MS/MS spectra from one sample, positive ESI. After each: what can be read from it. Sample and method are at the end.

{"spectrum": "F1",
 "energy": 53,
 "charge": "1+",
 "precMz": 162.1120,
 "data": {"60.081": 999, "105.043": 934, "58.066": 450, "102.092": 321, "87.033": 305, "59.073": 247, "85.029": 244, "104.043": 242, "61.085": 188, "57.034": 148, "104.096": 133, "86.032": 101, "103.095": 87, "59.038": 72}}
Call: Ion formula C7H16NO3+; adduct and structure open. (p = 1.00). Retention time: 10.9 min.
Peaks:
- 102.092: C5H12NO+ (C2H4O2 lost)
- 85.029: C4H5O2+ (C3H11NO lost)
- 60.081: C3H10N+
- 58.066: C3H8N+
- 57.034: C3H5O+

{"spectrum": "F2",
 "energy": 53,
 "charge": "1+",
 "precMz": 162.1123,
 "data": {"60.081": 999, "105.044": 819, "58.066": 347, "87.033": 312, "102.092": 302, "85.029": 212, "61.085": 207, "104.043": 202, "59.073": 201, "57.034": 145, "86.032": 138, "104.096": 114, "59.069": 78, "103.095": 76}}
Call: Ion formula C7H16NO3+; adduct and structure open. (p = 1.00). Retention time: 10.9 min.
Peaks:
- 102.092: C5H12NO+ (C2H4O2 lost)
- 85.029: C4H5O2+ (C3H11NO lost)
- 60.081: C3H10N+
- 58.066: C3H8N+
- 57.034: C3H5O+

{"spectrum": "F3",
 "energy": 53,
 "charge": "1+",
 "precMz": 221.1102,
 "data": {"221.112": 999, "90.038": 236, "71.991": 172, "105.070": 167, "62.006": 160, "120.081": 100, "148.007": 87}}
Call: Xylazine, Cc1cccc(C)c1NC1=NCCCS1 or a close isomer (C12H16N2S, [M+H]+). (p = 0.91). Retention time: 10.9 min.
Peaks:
- 221.112: C12H17N2S+ precursor
- 120.081: C8H10N+
- 105.070: C8H9+
- 90.038: C3H8NS+
- 71.991: C2H2NS+
- 62.006: CH4NS+
Possible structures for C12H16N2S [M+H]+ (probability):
- Xylazine, Cc1cccc(C)c1NC1=NCCCS1, p=0.45
- none of these, p=0.55

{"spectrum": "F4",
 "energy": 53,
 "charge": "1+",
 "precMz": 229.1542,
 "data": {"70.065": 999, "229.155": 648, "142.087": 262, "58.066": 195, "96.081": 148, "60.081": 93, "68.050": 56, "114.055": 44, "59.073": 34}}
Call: Ion formula C11H21N2O3+; adduct and structure open. Class: Carboxylic acids and derivatives. (p = 0.99). Retention time: 11.1 min.
Peaks:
- 229.155: C11H21N2O3+ precursor
- 142.087: C7H12NO2+ (C4H9NO lost)
- 114.055: C5H8NO2+
- 96.081: C6H10N+
- 70.065: C4H8N+
- 68.050: C4H6N+
- 60.081: C3H10N+
- 58.066: C3H8N+
Possible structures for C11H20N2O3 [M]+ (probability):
- Tmap, CC(C(=O)N1CCCC1C(=O)[O-])[N+](C)(C)C, p=0.30
- none of these, p=0.70

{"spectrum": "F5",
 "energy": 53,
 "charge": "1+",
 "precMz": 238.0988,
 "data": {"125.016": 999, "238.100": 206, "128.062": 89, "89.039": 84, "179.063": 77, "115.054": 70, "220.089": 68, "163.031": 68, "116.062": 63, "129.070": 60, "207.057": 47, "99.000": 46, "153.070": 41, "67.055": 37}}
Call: [M+H]+, C13H16ClNO, CNC1(c2ccccc2Cl)CCCCC1=O, Ketamine [level 2]. Retention time: 11.3 min.
Peaks:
- 238.100: C13H17ClNO+ precursor
- 163.031: C10H8Cl+ (C3H9NO lost)
- 129.070: C10H9+
- 125.016: C7H6Cl+ chlorobenzyl
- 115.054: C9H7+
- 99.000: C5H4Cl+
- 89.039: C7H5+
- 67.055: C5H7+

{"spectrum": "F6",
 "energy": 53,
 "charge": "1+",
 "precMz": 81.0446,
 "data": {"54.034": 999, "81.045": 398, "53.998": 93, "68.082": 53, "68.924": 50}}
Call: C4H5N2+; most likely C4H4N2 as [M+H]+. No structure assigned. (p = 0.91). Retention time: 11.5 min.
Peaks:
- 81.045: C4H5N2+ precursor
- 54.034: C3H4N+ (HCN lost)
Possible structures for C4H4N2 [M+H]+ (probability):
- Pyrimidine, c1cncnc1, p=0.37
- Pyrazine, c1cnccn1, p=0.25
- Pyridazine, c1ccnnc1, p=0.08
- none of these, p=0.30

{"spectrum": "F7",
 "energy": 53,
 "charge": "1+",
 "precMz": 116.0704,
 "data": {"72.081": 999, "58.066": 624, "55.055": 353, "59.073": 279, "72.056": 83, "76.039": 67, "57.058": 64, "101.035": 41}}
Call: Ion formula C5H10NO2+; adduct and structure open. (p = 0.99). Retention time: 11.6 min.
Peaks:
- 76.039: C2H6NO2+ (C3H4 lost)
- 72.081: C4H10N+ (CO2 lost)
- 58.066: C3H8N+ (C2H2O2 lost)
- 55.055: C4H7+ (CH3NO2 lost)

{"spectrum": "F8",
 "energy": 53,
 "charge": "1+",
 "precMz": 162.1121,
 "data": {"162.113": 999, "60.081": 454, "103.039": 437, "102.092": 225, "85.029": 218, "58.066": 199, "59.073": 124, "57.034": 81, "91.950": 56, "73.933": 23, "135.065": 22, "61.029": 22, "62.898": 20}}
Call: Ion formula C7H16NO3+; adduct and structure open. (p = 1.00). Retention time: 11.6 min.
Peaks:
- 162.113: C7H16NO3+ precursor
- 103.039: C4H7O3+ (C3H9N lost)
- 102.092: C5H12NO+ (C2H4O2 lost)
- 85.029: C4H5O2+ (C3H11NO lost)
- 61.029: C2H5O2+
- 60.081: C3H10N+
- 58.066: C3H8N+
- 57.034: C3H5O+

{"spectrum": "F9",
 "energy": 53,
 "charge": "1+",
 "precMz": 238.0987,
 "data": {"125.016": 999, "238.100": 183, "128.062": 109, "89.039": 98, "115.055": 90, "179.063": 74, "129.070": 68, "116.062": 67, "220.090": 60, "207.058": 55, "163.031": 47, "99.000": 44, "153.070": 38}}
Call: [M+H]+, C13H16ClNO, CNC1(c2ccccc2Cl)CCCCC1=O, Ketamine [level 2]. Class: Benzenoids > Benzene and substituted derivatives. Retention time: 11.6 min.
Peaks:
- 238.100: C13H17ClNO+ precursor
- 163.031: C10H8Cl+ (C3H9NO lost)
- 129.070: C10H9+
- 128.062: C10H8+•
- 125.016: C7H6Cl+ chlorobenzyl
- 115.055: C9H7+
- 99.000: C5H4Cl+
- 89.039: C7H5+

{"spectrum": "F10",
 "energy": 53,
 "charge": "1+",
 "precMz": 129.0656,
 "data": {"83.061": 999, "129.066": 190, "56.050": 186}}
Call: C5H9N2O2+; most likely C5H8N2O2 as [M+H]+. No structure assigned. Class: Carboxylic acids and derivatives. (p = 0.98). Retention time: 11.7 min.
Peaks:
- 129.066: C5H9N2O2+ precursor
- 83.061: C4H7N2+ (CH2O2 lost)
- 56.050: C3H6N+ (C2H3NO2 lost)
Possible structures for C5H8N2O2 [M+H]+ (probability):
- 1,2,5,6-tetrahydropyrimidine-6-carboxylic acid, O=C(O)C1CC=NCN1, p=0.10
- 1,4,5,6-tetrahydropyridazine-6-carboxylic acid, O=C(O)C1CCC=NN1, p=0.07
- 2-Amino-4-cyanobutanoic acid, N#CCCC(N)C(=O)O, p=0.05
- none of these, p=0.78

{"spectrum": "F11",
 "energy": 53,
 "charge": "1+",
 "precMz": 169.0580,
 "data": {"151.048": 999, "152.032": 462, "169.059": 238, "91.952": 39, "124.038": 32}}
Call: Best structure, with high confidence: Glutamine, NC(=O)CCC(N)C(=O)O (C5H10N2O3, [M+Na]+). Class: Carboxylic acids and derivatives. (p = 0.94). Retention time: 12.0 min.
Peaks:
- 169.059: C5H10N2NaO3+ precursor
- 152.032: C5H7NNaO3+ (NH3 lost)
- 151.048: C5H8N2NaO2+ (H2O lost)
Possible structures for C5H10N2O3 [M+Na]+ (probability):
- Glutamine, NC(=O)CCC(N)C(=O)O, p=0.94
- none of these, p=0.06

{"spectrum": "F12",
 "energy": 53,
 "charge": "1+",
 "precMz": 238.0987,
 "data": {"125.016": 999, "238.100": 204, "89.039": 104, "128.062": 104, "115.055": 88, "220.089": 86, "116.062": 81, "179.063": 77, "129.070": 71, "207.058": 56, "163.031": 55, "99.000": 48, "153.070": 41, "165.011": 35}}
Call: [M+H]+ of Ketamine (C13H16ClNO); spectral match. CNC1(c2ccccc2Cl)CCCCC1=O. Compound class: Benzenoids / Benzene and substituted derivatives. Retention time: 12.0 min.
Peaks:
- 238.100: C13H17ClNO+ precursor
- 165.011: C9H6ClO+ (C4H11N lost)
- 163.031: C10H8Cl+ (C3H9NO lost)
- 129.070: C10H9+
- 128.062: C10H8+•
- 125.016: C7H6Cl+ chlorobenzyl
- 115.055: C9H7+
- 99.000: C5H4Cl+
- 89.039: C7H5+

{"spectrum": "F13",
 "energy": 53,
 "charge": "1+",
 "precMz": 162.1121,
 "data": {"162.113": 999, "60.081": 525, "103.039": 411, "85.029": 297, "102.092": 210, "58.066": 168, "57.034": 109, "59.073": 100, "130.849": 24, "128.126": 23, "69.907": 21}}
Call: Ion formula C7H16NO3+; adduct and structure open. Class: Organonitrogen compounds. (p = 1.00). Retention time: 12.1 min.
Peaks:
- 162.113: C7H16NO3+ precursor
- 103.039: C4H7O3+ (C3H9N lost)
- 102.092: C5H12NO+ (C2H4O2 lost)
- 85.029: C4H5O2+ (C3H11NO lost)
- 60.081: C3H10N+
- 58.066: C3H8N+
- 57.034: C3H5O+

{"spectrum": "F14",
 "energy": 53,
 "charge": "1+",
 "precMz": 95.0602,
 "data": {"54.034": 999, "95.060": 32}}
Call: Ion formula C5H7N2+; adduct and structure open. (p = 0.99). Retention time: 12.1 min.
Peaks:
- 95.060: C5H7N2+ precursor
- 54.034: C3H4N+ (C2H3N lost)

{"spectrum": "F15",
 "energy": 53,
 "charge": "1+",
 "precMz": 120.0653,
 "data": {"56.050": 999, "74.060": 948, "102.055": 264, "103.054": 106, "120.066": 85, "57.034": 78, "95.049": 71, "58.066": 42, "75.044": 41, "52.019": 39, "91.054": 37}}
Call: C4H10NO3+; most likely C4H9NO3 as [M+H]+. No structure assigned. Class: Carboxylic acids and derivatives. (p = 0.99). Retention time: 12.1 min.
Peaks:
- 120.066: C4H10NO3+ precursor
- 102.055: C4H8NO2+ (H2O lost)
- 75.044: C3H7O2+ (CH3NO lost)
- 74.060: C3H8NO+ (CH2O2 lost)
- 58.066: C3H8N+ (CH2O3 lost)
- 57.034: C3H5O+ (CH5NO2 lost)
- 56.050: C3H6N+ (CH2O2 + H2O lost)
Possible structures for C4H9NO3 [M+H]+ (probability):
- threonine, CC(O)C(N)C(=O)O, p=0.16
- none of these, p=0.84

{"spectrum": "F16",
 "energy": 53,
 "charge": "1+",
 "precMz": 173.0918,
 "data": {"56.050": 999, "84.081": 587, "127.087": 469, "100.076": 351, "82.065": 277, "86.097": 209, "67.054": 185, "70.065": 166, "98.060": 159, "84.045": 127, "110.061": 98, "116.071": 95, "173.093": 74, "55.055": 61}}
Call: Ion formula C7H13N2O3+; adduct and structure open. Class: Carboxylic acids and derivatives. (p = 1.00). Retention time: 12.2 min.
Peaks:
- 173.093: C7H13N2O3+ precursor
- 127.087: C6H11N2O+ (CH2O2 lost)
- 116.071: C5H10NO2+ (C2H3NO lost)
- 110.061: C6H8NO+ (CH5NO2 lost)
- 100.076: C5H10NO+ (C2H3NO2 lost)
- 98.060: C5H8NO+ (C2H5NO2 lost)
- 86.097: C5H12N+ (C2HNO3 lost)
- 84.081: C5H10N+ (C2H3NO3 lost)
- 84.045: C4H6NO+ (C3H7NO2 lost)
- 82.065: C5H8N+ (C2H5NO3 lost)
- 70.065: C4H8N+
- 67.054: C5H7+
- 56.050: C3H6N+
- 55.055: C4H7+

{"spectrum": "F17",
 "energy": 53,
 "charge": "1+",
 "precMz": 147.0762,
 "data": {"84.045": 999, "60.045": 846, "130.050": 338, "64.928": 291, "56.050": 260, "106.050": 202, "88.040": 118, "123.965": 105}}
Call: Ion formula C5H11N2O3+; adduct and structure open. Class: Carboxylic acids and derivatives. (p = 1.00). Retention time: 12.3 min.
Peaks:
- 130.050: C5H8NO3+ (NH3 lost)
- 106.050: C3H8NO3+ (C2H3N lost)
- 88.040: C3H6NO2+ (C2H5NO lost)
- 84.045: C4H6NO+ (CH5NO2 lost)
- 60.045: C2H6NO+ (C3H5NO2 lost)
- 56.050: C3H6N+ (C2H5NO3 lost)

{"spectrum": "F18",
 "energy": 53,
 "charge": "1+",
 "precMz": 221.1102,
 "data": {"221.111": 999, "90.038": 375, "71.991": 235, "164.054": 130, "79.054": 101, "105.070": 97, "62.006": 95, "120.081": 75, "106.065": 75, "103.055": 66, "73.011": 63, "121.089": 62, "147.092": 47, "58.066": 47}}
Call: C12H16N2S, seen as [M+H]+. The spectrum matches Xylazine, Cc1cccc(C)c1NC1=NCCCS1 (MSI level 2). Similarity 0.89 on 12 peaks. Retention time: 12.3 min.
Peaks:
- 221.111: C12H17N2S+ precursor
- 164.054: C9H10NS+ (C3H7N lost)
- 147.092: C9H11N2+ (C3H6S lost)
- 121.089: C8H11N+•
- 120.081: C8H10N+ from *Nc1c(C)cccc1C
- 106.065: C7H8N+
- 105.070: C8H9+ from *c1c(C)cccc1C
- 103.055: C8H7+
- 90.038: C3H8NS+
- 73.011: C3H5S+
- 71.991: C2H2NS+
- 62.006: CH4NS+
- 58.066: C3H8N+

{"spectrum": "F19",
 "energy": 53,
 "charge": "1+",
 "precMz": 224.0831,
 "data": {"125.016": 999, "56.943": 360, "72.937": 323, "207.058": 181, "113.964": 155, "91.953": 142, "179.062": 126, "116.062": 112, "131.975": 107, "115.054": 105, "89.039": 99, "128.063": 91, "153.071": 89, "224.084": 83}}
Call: Ion formula C12H15ClNO+; adduct and structure open. Class: Benzene and substituted derivatives. (p = 1.00). Retention time: 12.3 min.
Peaks:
- 224.084: C12H15ClNO+ precursor
- 207.058: C12H12ClO+ (NH3 lost)
- 179.062: C11H12Cl+ (CH3NO lost)
- 125.016: C7H6Cl+ (C5H9NO lost)
- 116.062: C9H8+•
- 115.054: C9H7+
- 89.039: C7H5+

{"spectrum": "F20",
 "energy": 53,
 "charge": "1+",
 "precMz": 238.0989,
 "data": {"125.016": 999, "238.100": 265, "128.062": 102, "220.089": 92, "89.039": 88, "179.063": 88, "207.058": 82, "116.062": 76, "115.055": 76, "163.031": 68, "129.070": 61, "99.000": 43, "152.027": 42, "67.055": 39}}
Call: Putatively Ketamine (C13H16ClNO, [M+H]+): CNC1(c2ccccc2Cl)CCCCC1=O. Class: Benzenoids > Benzene and substituted derivatives. Retention time: 12.4 min.
Peaks:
- 238.100: C13H17ClNO+ precursor
- 163.031: C10H8Cl+ (C3H9NO lost)
- 152.027: C8H7ClN+ (C5H10O lost)
- 129.070: C10H9+
- 128.062: C10H8+•
- 125.016: C7H6Cl+ chlorobenzyl
- 115.055: C9H7+
- 99.000: C5H4Cl+
- 89.039: C7H5+
- 67.055: C5H7+

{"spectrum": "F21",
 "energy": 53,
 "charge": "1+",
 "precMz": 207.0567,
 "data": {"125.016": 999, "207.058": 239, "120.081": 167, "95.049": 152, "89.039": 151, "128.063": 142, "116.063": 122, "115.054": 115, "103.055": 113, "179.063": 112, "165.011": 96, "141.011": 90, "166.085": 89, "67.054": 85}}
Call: Precursor ion composition C12H12ClO+; no structure assigned. Retention time: 12.4 min.
Peaks:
- 207.058: C12H12ClO+ precursor
- 179.063: C11H12Cl+ (CO lost)
- 165.011: C9H6ClO+ (C3H6 lost)
- 141.011: C7H6ClO+ (C5H6 lost)
- 128.063: C10H8+•
- 125.016: C7H6Cl+ (C5H6O lost)
- 116.063: C9H8+•
- 115.054: C9H7+ (C3H5ClO lost)
- 103.055: C8H7+
- 95.049: C6H7O+
- 89.039: C7H5+
- 67.054: C5H7+

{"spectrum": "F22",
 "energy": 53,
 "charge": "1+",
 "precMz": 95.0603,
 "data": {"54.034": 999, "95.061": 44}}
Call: Ion formula C5H7N2+; adduct and structure open. (p = 1.00). Retention time: 12.5 min.
Peaks:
- 95.061: C5H7N2+ precursor
- 54.034: C3H4N+ (C2H3N lost)

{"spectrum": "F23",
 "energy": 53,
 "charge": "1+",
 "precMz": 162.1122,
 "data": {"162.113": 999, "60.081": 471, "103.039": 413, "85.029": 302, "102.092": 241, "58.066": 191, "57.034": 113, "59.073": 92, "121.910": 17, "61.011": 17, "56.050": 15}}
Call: Ion formula C7H16NO3+; adduct and structure open. Class: Organonitrogen compounds. (p = 1.00). Retention time: 12.5 min.
Peaks:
- 162.113: C7H16NO3+ precursor
- 103.039: C4H7O3+ (C3H9N lost)
- 102.092: C5H12NO+ (C2H4O2 lost)
- 85.029: C4H5O2+ (C3H11NO lost)
- 60.081: C3H10N+
- 58.066: C3H8N+
- 57.034: C3H5O+

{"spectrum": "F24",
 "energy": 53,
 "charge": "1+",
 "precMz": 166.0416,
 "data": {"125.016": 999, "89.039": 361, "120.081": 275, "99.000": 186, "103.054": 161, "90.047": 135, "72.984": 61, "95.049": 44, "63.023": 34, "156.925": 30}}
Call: Ion formula C9H9ClN+; adduct and structure open. Class: Benzene and substituted derivatives. (p = 0.99). Retention time: 12.5 min.
Peaks:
- 125.016: C7H6Cl+ (C2H3N lost)
- 103.054: C8H7+ (CH2ClN lost)
- 99.000: C5H4Cl+ (C4H5N lost)
- 90.047: C7H6+•
- 89.039: C7H5+ (C2H4ClN lost)
- 72.984: C3H2Cl+ (C6H7N lost)

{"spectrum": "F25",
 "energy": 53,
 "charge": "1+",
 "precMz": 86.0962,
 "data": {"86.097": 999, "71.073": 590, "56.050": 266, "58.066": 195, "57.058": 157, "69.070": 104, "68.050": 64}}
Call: Ion formula C5H12N+; adduct and structure open. (p = 1.00). Retention time: 12.5 min.
Peaks:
- 86.097: C5H12N+ precursor
- 69.070: C5H9+ (NH3 lost)
- 58.066: C3H8N+ (C2H4 lost)
- 56.050: C3H6N+ (C2H6 lost)

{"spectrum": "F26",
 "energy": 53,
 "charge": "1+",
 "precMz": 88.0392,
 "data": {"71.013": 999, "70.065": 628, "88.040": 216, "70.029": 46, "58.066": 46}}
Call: Ion formula C3H6NO2+; adduct and structure open. (p = 1.00). Retention time: 12.6 min.
Peaks:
- 88.040: C3H6NO2+ precursor
- 71.013: C3H3O2+ (NH3 lost)
- 70.029: C3H4NO+ (H2O lost)

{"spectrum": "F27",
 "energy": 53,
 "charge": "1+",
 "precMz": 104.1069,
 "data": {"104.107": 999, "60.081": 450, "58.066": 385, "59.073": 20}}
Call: Ion formula C5H14NO+; adduct and structure open. Class: Organonitrogen compounds. (p = 1.00). Retention time: 12.6 min.
Peaks:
- 104.107: C5H14NO+ precursor
- 60.081: C3H10N+ (C2H4O lost)
- 58.066: C3H8N+ (C2H6O lost)

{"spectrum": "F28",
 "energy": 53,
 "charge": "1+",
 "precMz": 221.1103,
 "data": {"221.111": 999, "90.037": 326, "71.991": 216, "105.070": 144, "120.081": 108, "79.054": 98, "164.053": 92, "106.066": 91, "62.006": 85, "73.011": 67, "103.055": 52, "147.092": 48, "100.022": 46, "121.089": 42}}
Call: Putatively Xylazine (C12H16N2S, [M+H]+): Cc1cccc(C)c1NC1=NCCCS1. Retention time: 12.7 min.
Peaks:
- 221.111: C12H17N2S+ precursor
- 164.053: C9H10NS+ (C3H7N lost)
- 147.092: C9H11N2+ (C3H6S lost)
- 121.089: C8H11N+•
- 120.081: C8H10N+ from *Nc1c(C)cccc1C
- 106.066: C7H8N+
- 105.070: C8H9+ from *c1c(C)cccc1C
- 103.055: C8H7+
- 100.022: C4H6NS+ from *C1=NCCCS1
- 90.037: C3H8NS+
- 73.011: C3H5S+
- 71.991: C2H2NS+
- 62.006: CH4NS+

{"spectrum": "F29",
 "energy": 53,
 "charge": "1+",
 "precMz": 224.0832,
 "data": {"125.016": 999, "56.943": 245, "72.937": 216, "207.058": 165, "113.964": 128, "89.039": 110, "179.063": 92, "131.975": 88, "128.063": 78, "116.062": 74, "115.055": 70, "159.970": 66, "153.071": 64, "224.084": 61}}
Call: Ion formula C12H15ClNO+; adduct and structure open. Class: Benzene and substituted derivatives. (p = 1.00). Retention time: 12.7 min.
Peaks:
- 224.084: C12H15ClNO+ precursor
- 207.058: C12H12ClO+ (NH3 lost)
- 179.063: C11H12Cl+ (CH3NO lost)
- 125.016: C7H6Cl+ (C5H9NO lost)
- 115.055: C9H7+
- 89.039: C7H5+

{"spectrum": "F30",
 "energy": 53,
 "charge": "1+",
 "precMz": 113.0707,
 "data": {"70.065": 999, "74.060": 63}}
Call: Ion formula C5H9N2O+; adduct and structure open. (p = 0.90). Retention time: 12.7 min.
Peaks:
- 74.060: C3H8NO+ (C2HN lost)
- 70.065: C4H8N+ (HNCO lost)

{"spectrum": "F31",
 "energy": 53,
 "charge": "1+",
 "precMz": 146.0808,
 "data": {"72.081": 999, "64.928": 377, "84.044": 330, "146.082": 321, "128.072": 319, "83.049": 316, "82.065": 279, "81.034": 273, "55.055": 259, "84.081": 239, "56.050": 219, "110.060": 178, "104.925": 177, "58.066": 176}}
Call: Ion formula C6H12NO3+; adduct and structure open. (p = 0.97). Retention time: 12.8 min.
Peaks:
- 146.082: C6H12NO3+ precursor
- 128.072: C6H10NO2+ (H2O lost)
- 110.060: C6H8NO+ (2 H2O lost)
- 84.081: C5H10N+ (CH2O3 lost)
- 84.044: C4H6NO+ (C2H6O2 lost)
- 83.049: C5H7O+ (CH5NO2 lost)
- 82.065: C5H8N+ (CH2O2 + H2O lost)
- 81.034: C5H5O+ (CH7NO2 lost)
- 72.081: C4H10N+ (C2H2O3 lost)
- 58.066: C3H8N+ (C3H4O3 lost)
- 56.050: C3H6N+ (C3H6O3 lost)
- 55.055: C4H7+ (C2H5NO3 lost)
Possible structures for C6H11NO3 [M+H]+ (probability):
- 6-aminocyclohex-4-ene-1,2,3-triol, NC1C=CC(O)C(O)C1O, p=0.10
- 4-amino-6,8-dioxabicyclo[3.2.1]octan-2-ol, NC1CC(O)C2COC1O2, p=0.03
- 2-(aminomethyl)-3,4-dihydro-2H-pyran-3,4-diol, NCC1OC=CC(O)C1O, p=0.03
- none of these, p=0.84

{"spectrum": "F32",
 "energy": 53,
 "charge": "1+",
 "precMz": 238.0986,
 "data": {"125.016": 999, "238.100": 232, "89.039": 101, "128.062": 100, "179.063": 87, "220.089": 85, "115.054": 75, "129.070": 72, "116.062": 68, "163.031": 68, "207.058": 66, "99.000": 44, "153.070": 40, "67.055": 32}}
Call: Ketamine, C13H16ClNO, [M+H]+, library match (level 2). SMILES CNC1(c2ccccc2Cl)CCCCC1=O. Class: Benzenoids / Benzene and substituted derivatives. Retention time: 12.8 min.
Peaks:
- 238.100: C13H17ClNO+ precursor
- 163.031: C10H8Cl+ (C3H9NO lost)
- 129.070: C10H9+
- 128.062: C10H8+•
- 125.016: C7H6Cl+ chlorobenzyl
- 115.054: C9H7+
- 99.000: C5H4Cl+
- 89.039: C7H5+
- 67.055: C5H7+

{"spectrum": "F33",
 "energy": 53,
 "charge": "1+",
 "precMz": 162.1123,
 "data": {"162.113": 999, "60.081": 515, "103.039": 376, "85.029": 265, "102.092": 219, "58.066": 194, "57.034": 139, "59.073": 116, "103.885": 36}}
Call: Ion formula C7H16NO3+; adduct and structure open. Class: Organonitrogen compounds. (p = 1.00). Retention time: 12.8 min.
Peaks:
- 162.113: C7H16NO3+ precursor
- 103.039: C4H7O3+ (C3H9N lost)
- 102.092: C5H12NO+ (C2H4O2 lost)
- 85.029: C4H5O2+ (C3H11NO lost)
- 60.081: C3H10N+
- 58.066: C3H8N+
- 57.034: C3H5O+

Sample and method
Species: Rattus norvegicus
MS platform: Thermo Q Exactive Orbitrap
Study design: Untargeted serum metabolomics of rats tested the effect of chronic social isolation, a depression model, and of chronic fluoxetine treatment. Group-housed control and isolated rats received fluoxetine or saline vehicle for 3 weeks.
Health: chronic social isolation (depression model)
Material: serum
Dose: 15 mg/kg/day
Time: 3 weeks treatment
Treatment: fluoxetine
Title: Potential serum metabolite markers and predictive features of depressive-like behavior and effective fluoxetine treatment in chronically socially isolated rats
